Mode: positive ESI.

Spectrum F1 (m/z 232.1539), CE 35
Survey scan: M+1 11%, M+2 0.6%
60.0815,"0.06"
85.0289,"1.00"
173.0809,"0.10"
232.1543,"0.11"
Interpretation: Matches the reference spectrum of CAR 4:0: C11H22NO4, ion [M]+. The spectrum gives chain length, not branching or attachment site. Observed at 197 s.
Assigned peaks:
- m/z 60.0815 C3H10N+
- m/z 85.0289 C4H5O2+
- m/z 173.0809 C8H13O4+ (loss of C3H9N)
- m/z 232.1543 C11H22NO4+ (precursor)

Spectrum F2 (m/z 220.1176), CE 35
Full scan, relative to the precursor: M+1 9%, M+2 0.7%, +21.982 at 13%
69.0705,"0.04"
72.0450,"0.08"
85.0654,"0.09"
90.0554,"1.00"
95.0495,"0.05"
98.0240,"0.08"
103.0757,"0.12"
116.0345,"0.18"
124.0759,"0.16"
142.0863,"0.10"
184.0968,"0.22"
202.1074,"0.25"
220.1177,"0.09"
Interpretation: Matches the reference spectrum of pantothenic acid. Formula C9H17NO5, ion [M+H]+, structure CC(C)(CO)C(O)C(=O)NCCC(=O)O. Observed at 138 s.
Assigned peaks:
- m/z 69.0705 C5H9+
- m/z 72.0450 C3H6NO+
- m/z 85.0654 C5H9O+
- m/z 90.0554 C3H8NO2+
- m/z 95.0495 C6H7O+
- m/z 98.0240 C4H4NO2+
- m/z 103.0757 C5H11O2+ (*C(O)C(C)(C)CO)
- m/z 116.0345 C4H6NO3+ (*C(=O)NCCC(=O)O)
- m/z 124.0759 C7H10NO+ (loss of C2H8O4)
- m/z 142.0863 C7H12NO2+ (loss of C2H6O3)
- m/z 184.0968 C9H14NO3+ (loss of 2 H2O)
- m/z 202.1074 C9H16NO4+ (loss of H2O)
- m/z 220.1177 C9H18NO5+ (precursor)

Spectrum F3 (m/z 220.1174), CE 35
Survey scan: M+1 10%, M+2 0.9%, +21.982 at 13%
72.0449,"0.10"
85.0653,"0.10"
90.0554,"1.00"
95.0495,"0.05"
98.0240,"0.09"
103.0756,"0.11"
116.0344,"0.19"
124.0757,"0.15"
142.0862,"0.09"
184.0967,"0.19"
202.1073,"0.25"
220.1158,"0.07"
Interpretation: [M+H]+ of pantothenic acid (C9H17NO5); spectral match. CC(C)(CO)C(O)C(=O)NCCC(=O)O. Observed at 160 s.
Assigned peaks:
- m/z 72.0449 C3H6NO+
- m/z 85.0653 C5H9O+
- m/z 90.0554 C3H8NO2+
- m/z 95.0495 C6H7O+
- m/z 98.0240 C4H4NO2+
- m/z 103.0756 C5H11O2+ (*C(O)C(C)(C)CO)
- m/z 116.0344 C4H6NO3+ (*C(=O)NCCC(=O)O)
- m/z 124.0757 C7H10NO+ (loss of C2H8O4)
- m/z 142.0862 C7H12NO2+ (loss of C2H6O3)
- m/z 184.0967 C9H14NO3+ (loss of 2 H2O)
- m/z 202.1073 C9H16NO4+ (loss of H2O)
- m/z 220.1158 C9H18NO5+ (precursor)

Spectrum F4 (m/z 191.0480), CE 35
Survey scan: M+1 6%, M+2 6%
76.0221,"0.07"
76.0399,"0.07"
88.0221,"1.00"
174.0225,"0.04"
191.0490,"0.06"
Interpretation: C6H11N2O3S+; most likely C6H10N2O3S as [M+H]+. No structure assigned. Class: Carboxylic acids and derivatives. Observed at 164 s.
Assigned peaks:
- m/z 76.0221 C2H6NS+
- m/z 76.0399 C2H6NO2+
- m/z 88.0221 C3H6NS+
- m/z 174.0225 C6H8NO3S+ (loss of NH3)
- m/z 191.0490 C6H11N2O3S+ (precursor)
Structure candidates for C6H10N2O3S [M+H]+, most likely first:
- 2-[[(4R)-1,3-thiazolidine-4-carbonyl]amino]acetic acid, O=C(O)CNC(=O)C1CSCN1 (in silico): 0.19
- not listed: 0.81

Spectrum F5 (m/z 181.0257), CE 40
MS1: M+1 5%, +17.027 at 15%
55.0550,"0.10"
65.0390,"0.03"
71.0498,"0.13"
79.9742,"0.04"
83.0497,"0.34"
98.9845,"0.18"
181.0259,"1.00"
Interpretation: Composition C5H10O5P+; not identified further. Observed at 145 s.
Assigned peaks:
- m/z 55.0550 C4H7+
- m/z 65.0390 C5H5+
- m/z 71.0498 C4H7O+
- m/z 83.0497 C5H7O+ (loss of H3PO4)
- m/z 98.9845 H4O4P+ (loss of C5H6O)
- m/z 181.0259 C5H10O5P+ (precursor)

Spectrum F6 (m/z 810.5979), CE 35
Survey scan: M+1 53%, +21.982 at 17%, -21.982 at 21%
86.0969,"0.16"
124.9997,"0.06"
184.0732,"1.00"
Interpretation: Fragments are those of a phosphatidylcholine. Mass fits PC 38:4, C46H84NO8P, as [M+H]+. Only the total of carbons and double bonds is known. Observed at 128 s.
Assigned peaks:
- m/z 86.0969 C5H12N+
- m/z 124.9997 C2H6O4P+
- m/z 184.0732 C5H15NO4P+

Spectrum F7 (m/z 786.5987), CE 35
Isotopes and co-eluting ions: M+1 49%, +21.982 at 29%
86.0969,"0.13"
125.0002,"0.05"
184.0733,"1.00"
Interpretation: Fragments are those of a phosphatidylcholine. Mass fits PC 36:2, C44H84NO8P, as [M+H]+. Only the total of carbons and double bonds is known. Observed at 141 s.
Assigned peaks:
- m/z 86.0969 C5H12N+
- m/z 125.0002 C2H6O4P+
- m/z 184.0733 C5H15NO4P+

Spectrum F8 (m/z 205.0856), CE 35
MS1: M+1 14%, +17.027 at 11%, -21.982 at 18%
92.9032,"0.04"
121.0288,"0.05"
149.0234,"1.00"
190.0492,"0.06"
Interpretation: Composition C12H13O3+; not identified further. Observed at 79 s.
Assigned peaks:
- m/z 121.0288 C7H5O2+ (loss of C5H8O)
- m/z 149.0234 C8H5O3+ (loss of C4H8)
Structure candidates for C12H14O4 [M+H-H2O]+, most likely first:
- Diethyl phthalate, CCOC(=O)c1ccccc1C(=O)OCC: 0.17
- Monobutyl phthalate, CCCCOC(=O)c1ccccc1C(=O)O: 0.03
- not listed: 0.80

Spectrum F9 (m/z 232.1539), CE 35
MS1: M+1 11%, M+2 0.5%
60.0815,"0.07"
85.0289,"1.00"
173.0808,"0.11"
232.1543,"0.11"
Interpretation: [M]+ of CAR 4:0, C11H22NO4; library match, given at the level the spectrum supports. The spectrum gives chain length, not branching or attachment site. Class: acylcarnitine. Observed at 174 s.
Assigned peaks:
- m/z 60.0815 C3H10N+
- m/z 85.0289 C4H5O2+
- m/z 173.0808 C8H13O4+ (loss of C3H9N)
- m/z 232.1543 C11H22NO4+ (precursor)

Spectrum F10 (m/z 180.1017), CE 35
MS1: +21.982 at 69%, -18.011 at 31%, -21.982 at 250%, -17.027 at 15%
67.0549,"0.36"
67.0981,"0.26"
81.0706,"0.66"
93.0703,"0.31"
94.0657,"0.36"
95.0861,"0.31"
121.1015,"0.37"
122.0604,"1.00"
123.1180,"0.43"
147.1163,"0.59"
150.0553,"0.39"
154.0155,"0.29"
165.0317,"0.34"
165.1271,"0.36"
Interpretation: Composition C10H14NO2+; not identified further. Observed at 122 s.
Assigned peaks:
- m/z 67.0549 C5H7+
- m/z 81.0706 C6H9+ (loss of C4H5NO2)
- m/z 93.0703 C7H9+ (loss of C3H5NO2)
- m/z 94.0657 C6H8N+ (loss of C4H6O2)
- m/z 95.0861 C7H11+ (loss of C3H3NO2)
- m/z 121.1015 C9H13+ (loss of CHNO2)
- m/z 122.0604 C7H8NO+ (loss of C3H6O)
- m/z 150.0553 C8H8NO2+ (loss of C2H6)

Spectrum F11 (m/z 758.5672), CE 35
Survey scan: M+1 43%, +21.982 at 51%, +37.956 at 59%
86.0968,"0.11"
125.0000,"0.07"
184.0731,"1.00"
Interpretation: Fragments are those of a phosphatidylcholine. Mass fits PC 34:2, C42H80NO8P, as [M+H]+. Only the total of carbons and double bonds is known. Observed at 98 s.
Assigned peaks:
- m/z 86.0968 C5H12N+
- m/z 125.0000 C2H6O4P+
- m/z 184.0731 C5H15NO4P+

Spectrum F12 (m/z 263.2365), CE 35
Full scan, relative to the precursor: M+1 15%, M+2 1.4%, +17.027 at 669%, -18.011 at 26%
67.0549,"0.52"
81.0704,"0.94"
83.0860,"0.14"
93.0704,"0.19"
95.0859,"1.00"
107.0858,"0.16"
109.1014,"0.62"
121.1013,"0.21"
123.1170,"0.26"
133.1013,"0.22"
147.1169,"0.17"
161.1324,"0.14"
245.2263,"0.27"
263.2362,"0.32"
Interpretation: Composition C18H31O+; not identified further. Class: Fatty Acyls. Observed at 112 s.
Assigned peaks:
- m/z 67.0549 C5H7+
- m/z 81.0704 C6H9+
- m/z 83.0860 C6H11+
- m/z 93.0704 C7H9+
- m/z 95.0859 C7H11+
- m/z 107.0858 C8H11+
- m/z 109.1014 C8H13+
- m/z 121.1013 C9H13+
- m/z 123.1170 C9H15+
- m/z 133.1013 C10H13+
- m/z 147.1169 C11H15+
- m/z 161.1324 C12H17+
- m/z 245.2263 C18H29+ (loss of H2O)
- m/z 263.2362 C18H31O+ (precursor)

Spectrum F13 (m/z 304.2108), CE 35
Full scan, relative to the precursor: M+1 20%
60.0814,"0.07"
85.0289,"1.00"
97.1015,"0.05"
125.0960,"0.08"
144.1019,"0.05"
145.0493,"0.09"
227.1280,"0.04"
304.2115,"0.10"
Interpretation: [M+H]+ of CAR 8:0;O, C15H29NO5 (rule-based lipid annotation). Only the carbons, unsaturation and extra oxygens of the chain are known. Observed at 167 s.
Assigned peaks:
- m/z 60.0814 C3H10N+
- m/z 85.0289 C4H5O2+
- m/z 97.1015 C7H13+
- m/z 125.0960 C8H13O+
- m/z 144.1019 C7H14NO2+
- m/z 145.0493 C6H9O4+
- m/z 227.1280 C12H19O4+ (loss of C3H11NO)
- m/z 304.2115 C15H30NO5+ (precursor)

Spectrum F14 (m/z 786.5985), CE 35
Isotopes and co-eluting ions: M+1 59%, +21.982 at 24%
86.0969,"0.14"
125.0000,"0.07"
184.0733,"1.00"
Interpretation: Lipid: PC 36:2 (C44H84NO8P, [M+H]+). Only the total of carbons and double bonds is known. Observed at 167 s.
Assigned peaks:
- m/z 86.0969 C5H12N+
- m/z 125.0000 C2H6O4P+
- m/z 184.0733 C5H15NO4P+

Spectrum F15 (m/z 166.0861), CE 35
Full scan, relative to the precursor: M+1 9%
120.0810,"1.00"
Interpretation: Phenylalanine, NC(Cc1ccccc1)C(=O)O; C9H11NO2, [M+H]+. No standard was run. Observed at 206 s.
Assigned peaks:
- m/z 120.0810 C8H10N+ phenylalanine immonium
Structure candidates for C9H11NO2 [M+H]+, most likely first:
- Phenylalanine, NC(Cc1ccccc1)C(=O)O: 0.94
- not listed: 0.06

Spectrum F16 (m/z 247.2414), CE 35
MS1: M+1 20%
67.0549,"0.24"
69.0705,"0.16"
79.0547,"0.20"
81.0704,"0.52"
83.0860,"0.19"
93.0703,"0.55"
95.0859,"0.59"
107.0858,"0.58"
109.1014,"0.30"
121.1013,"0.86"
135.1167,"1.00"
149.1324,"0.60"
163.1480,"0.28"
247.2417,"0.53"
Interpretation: Composition C18H31+; not identified further. Observed at 107 s.
Assigned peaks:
- m/z 67.0549 C5H7+
- m/z 69.0705 C5H9+
- m/z 79.0547 C6H7+
- m/z 81.0704 C6H9+
- m/z 83.0860 C6H11+
- m/z 93.0703 C7H9+
- m/z 95.0859 C7H11+
- m/z 107.0858 C8H11+
- m/z 109.1014 C8H13+
- m/z 121.1013 C9H13+
- m/z 135.1167 C10H15+
- m/z 149.1324 C11H17+ (loss of C7H14)
- m/z 163.1480 C12H19+ (loss of C6H12)
- m/z 247.2417 C18H31+ (precursor)

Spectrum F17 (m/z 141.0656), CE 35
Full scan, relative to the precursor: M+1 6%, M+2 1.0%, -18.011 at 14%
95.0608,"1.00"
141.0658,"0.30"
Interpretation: C6H9N2O2+; most likely C6H8N2O2 as [M+H]+. No structure assigned. Observed at 203 s.
Assigned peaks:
- m/z 95.0608 C5H7N2+ (loss of CH2O2)
- m/z 141.0658 C6H9N2O2+ (precursor)
Structure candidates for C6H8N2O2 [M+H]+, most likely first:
- Methylimidazoleacetic acid, Cn1cnc(CC(=O)O)c1: 0.26
- not listed: 0.74

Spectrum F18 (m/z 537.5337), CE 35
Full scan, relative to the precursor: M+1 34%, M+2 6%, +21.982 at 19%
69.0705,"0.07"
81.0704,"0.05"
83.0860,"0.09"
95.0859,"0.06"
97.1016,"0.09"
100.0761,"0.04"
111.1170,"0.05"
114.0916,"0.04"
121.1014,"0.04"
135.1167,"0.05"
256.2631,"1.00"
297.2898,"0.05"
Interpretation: Composition C34H69N2O2+; not identified further. Observed at 107 s.
Assigned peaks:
- m/z 69.0705 C5H9+
- m/z 81.0704 C6H9+
- m/z 83.0860 C6H11+
- m/z 95.0859 C7H11+
- m/z 97.1016 C7H13+
- m/z 100.0761 C5H10NO+
- m/z 111.1170 C8H15+
- m/z 114.0916 C6H12NO+
- m/z 121.1014 C9H13+
- m/z 135.1167 C10H15+
- m/z 256.2631 C16H34NO+
- m/z 297.2898 C18H37N2O+

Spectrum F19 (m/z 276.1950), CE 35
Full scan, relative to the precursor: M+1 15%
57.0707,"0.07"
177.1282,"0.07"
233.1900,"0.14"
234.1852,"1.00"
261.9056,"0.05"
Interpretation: Composition C17H26NO2+; not identified further. Observed at 65 s.
Assigned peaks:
- m/z 57.0707 C4H9+
- m/z 177.1282 C12H17O+ (loss of C5H9NO)
- m/z 233.1900 C16H25O+ (loss of HNCO)
- m/z 234.1852 C15H24NO+ (loss of C2H2O)

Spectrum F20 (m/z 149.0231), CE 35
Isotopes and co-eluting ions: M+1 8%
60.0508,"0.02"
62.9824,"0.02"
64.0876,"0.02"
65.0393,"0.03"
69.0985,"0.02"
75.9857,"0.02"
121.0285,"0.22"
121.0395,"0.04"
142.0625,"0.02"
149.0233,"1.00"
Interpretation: Composition C8H5O3+; not identified further. Observed at 157 s.
Assigned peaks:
- m/z 65.0393 C5H5+ (loss of C3O3)
- m/z 121.0285 C7H5O2+ (loss of CO)
- m/z 149.0233 C8H5O3+ (precursor)

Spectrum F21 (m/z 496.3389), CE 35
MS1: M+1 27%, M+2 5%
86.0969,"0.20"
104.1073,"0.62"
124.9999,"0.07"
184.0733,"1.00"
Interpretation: Lipid: LPC 16:0 (C24H50NO7P, [M+H]+). Observed at 118 s.
Assigned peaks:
- m/z 86.0969 C5H12N+
- m/z 104.1073 C5H14NO+
- m/z 124.9999 C2H6O4P+
- m/z 184.0733 C5H15NO4P+

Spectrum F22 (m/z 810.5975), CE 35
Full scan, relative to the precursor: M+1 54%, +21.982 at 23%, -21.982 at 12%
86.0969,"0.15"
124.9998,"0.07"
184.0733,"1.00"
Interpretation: Fragments are those of a phosphatidylcholine. Mass fits PC 38:4, C46H84NO8P, as [M+H]+. Only the total of carbons and double bonds is known. Observed at 104 s.
Assigned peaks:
- m/z 86.0969 C5H12N+
- m/z 124.9998 C2H6O4P+
- m/z 184.0733 C5H15NO4P+

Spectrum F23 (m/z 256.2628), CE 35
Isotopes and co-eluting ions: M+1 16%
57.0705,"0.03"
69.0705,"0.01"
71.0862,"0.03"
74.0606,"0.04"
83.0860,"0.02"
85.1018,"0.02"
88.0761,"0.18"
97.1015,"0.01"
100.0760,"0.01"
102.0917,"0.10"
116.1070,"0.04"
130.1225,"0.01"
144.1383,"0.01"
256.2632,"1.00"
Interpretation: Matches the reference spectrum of Palmitamide. Formula C16H33NO, ion [M+H]+, structure CCCCCCCCCCCCCCCC(N)=O. The spectrum does not place double bonds or branches. Belongs to Fatty Acyls. Possibly an in-source product of F18. Observed at 107 s.
Assigned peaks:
- m/z 57.0705 C4H9+
- m/z 69.0705 C5H9+
- m/z 71.0862 C5H11+
- m/z 74.0606 C3H8NO+
- m/z 83.0860 C6H11+
- m/z 85.1018 C6H13+
- m/z 88.0761 C4H10NO+
- m/z 97.1015 C7H13+
- m/z 100.0760 C5H10NO+
- m/z 102.0917 C5H12NO+
- m/z 116.1070 C6H14NO+
- m/z 130.1225 C7H16NO+
- m/z 144.1383 C8H18NO+
- m/z 256.2632 C16H34NO+ (precursor)

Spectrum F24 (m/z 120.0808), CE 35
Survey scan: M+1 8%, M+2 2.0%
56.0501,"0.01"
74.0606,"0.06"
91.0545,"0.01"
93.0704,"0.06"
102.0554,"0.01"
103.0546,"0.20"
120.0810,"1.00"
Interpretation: Composition C8H10N+; not identified further. Observed at 190 s.
Assigned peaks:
- m/z 56.0501 C3H6N+ (loss of C5H4)
- m/z 91.0545 C7H7+ (loss of CH3N)
- m/z 93.0704 C7H9+ (loss of HCN)
- m/z 103.0546 C8H7+ (loss of NH3)
- m/z 120.0810 C8H10N+ (precursor)

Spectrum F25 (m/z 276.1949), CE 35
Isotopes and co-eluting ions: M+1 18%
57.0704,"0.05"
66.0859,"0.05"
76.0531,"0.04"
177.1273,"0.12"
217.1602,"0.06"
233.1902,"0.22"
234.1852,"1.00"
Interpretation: Composition C17H26NO2+; not identified further. Observed at 88 s.
Assigned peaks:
- m/z 57.0704 C4H9+
- m/z 177.1273 C12H17O+ (loss of C5H9NO)
- m/z 233.1902 C16H25O+ (loss of HNCO)
- m/z 234.1852 C15H24NO+ (loss of C2H2O)

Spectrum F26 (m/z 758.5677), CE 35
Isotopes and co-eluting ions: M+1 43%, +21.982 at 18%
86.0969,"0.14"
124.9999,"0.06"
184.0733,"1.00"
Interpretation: Level 3: PC 34:2 | C42H80NO8P | [M+H]+. Observed at 122 s.
Assigned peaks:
- m/z 86.0969 C5H12N+
- m/z 124.9999 C2H6O4P+
- m/z 184.0733 C5H15NO4P+

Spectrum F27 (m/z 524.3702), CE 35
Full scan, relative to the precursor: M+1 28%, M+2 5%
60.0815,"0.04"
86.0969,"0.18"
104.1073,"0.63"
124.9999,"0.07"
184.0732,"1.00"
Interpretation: lysophosphatidylcholine; LPC 18:0; C26H54NO7P; [M+H]+. Observed at 115 s.
Assigned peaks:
- m/z 60.0815 C3H10N+
- m/z 86.0969 C5H12N+
- m/z 104.1073 C5H14NO+
- m/z 124.9999 C2H6O4P+
- m/z 184.0732 C5H15NO4P+

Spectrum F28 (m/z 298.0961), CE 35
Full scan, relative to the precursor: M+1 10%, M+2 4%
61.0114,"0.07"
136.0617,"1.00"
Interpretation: C11H15N5O3S, seen as [M+H]+. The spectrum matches 5'-methylthioadenosine, S(C)CC1OC(n2cnc3c(N)ncnc32)C(O)C1O (MSI level 2). Class: 5-deoxyribonucleosides. Observed at 144 s.
Assigned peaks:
- m/z 61.0114 C2H5S+
- m/z 136.0617 C5H6N5+ protonated adenine

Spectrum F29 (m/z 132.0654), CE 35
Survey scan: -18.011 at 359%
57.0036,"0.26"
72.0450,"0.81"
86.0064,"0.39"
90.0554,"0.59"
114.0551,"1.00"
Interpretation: C5H10NO3+; most likely C5H9NO3 as [M+H]+. No structure assigned. Class: Carboxylic acids and derivatives. Observed at 203 s.
Assigned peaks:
- m/z 72.0450 C3H6NO+ (loss of C2H4O2)
- m/z 90.0554 C3H8NO2+ (loss of C2H2O)
- m/z 114.0551 C5H8NO2+ (loss of H2O)
Structure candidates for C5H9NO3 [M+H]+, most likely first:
- N-Acetyl-beta-alanine, CC(=O)NCCC(=O)O: 0.41
- not listed: 0.59

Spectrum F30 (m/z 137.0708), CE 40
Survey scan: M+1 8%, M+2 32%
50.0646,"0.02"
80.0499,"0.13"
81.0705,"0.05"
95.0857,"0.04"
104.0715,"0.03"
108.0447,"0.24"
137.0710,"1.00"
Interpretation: Composition C7H9N2O+; not identified further. Observed at 135 s.
Assigned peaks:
- m/z 80.0499 C5H6N+ (loss of C2H3NO)
- m/z 81.0705 C6H9+ (loss of CN2O)
- m/z 108.0447 C6H6NO+ (loss of CH3N)
- m/z 137.0710 C7H9N2O+ (precursor)

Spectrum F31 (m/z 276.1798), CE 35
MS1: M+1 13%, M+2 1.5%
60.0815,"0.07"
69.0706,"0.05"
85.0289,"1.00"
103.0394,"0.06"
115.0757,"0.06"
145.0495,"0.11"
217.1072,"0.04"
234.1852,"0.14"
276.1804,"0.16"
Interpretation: Fragments are those of a acylcarnitine. Mass fits CAR 6:0;O, C13H25NO5, as [M+H]+. Observed at 190 s.
Assigned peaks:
- m/z 60.0815 C3H10N+
- m/z 69.0706 C5H9+
- m/z 85.0289 C4H5O2+
- m/z 103.0394 C4H7O3+
- m/z 115.0757 C6H11O2+
- m/z 145.0495 C6H9O4+
- m/z 217.1072 C10H17O5+ (loss of C3H9N)
- m/z 276.1804 C13H26NO5+ (precursor)

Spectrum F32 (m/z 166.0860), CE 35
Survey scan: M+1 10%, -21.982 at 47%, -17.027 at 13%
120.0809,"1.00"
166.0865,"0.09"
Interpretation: Phenylalanine, NC(Cc1ccccc1)C(=O)O; C9H11NO2, [M+H]+. No standard was run. Class: Carboxylic acids and derivatives. Observed at 184 s.
Assigned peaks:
- m/z 120.0809 C8H10N+ phenylalanine immonium
- m/z 166.0865 C9H12NO2+ (precursor)
Structure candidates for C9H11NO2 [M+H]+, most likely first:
- Phenylalanine, NC(Cc1ccccc1)C(=O)O: 0.91
- not listed: 0.09

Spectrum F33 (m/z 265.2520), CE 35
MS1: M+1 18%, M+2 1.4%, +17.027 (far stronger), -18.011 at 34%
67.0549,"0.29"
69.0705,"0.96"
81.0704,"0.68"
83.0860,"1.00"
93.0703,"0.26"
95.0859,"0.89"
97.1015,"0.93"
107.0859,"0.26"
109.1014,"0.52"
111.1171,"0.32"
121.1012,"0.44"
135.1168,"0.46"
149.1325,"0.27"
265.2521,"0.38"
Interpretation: Composition C18H33O+; not identified further. Class: Fatty Acyls. Observed at 104 s.
Assigned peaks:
- m/z 67.0549 C5H7+
- m/z 69.0705 C5H9+
- m/z 81.0704 C6H9+
- m/z 83.0860 C6H11+
- m/z 93.0703 C7H9+
- m/z 95.0859 C7H11+
- m/z 97.1015 C7H13+
- m/z 107.0859 C8H11+
- m/z 109.1014 C8H13+
- m/z 111.1171 C8H15+
- m/z 121.1012 C9H13+
- m/z 135.1168 C10H15+
- m/z 149.1325 C11H17+
- m/z 265.2521 C18H33O+ (precursor)

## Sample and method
Species: Mus musculus
MS platform: Thermo Q Exactive Orbitrap
Method: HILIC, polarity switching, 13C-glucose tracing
Genotype: wild type
Material: placenta
Run details: chromatography: HILIC; SeQuant ZIC-HILIC (150 x 2.1mm,5um)
Title: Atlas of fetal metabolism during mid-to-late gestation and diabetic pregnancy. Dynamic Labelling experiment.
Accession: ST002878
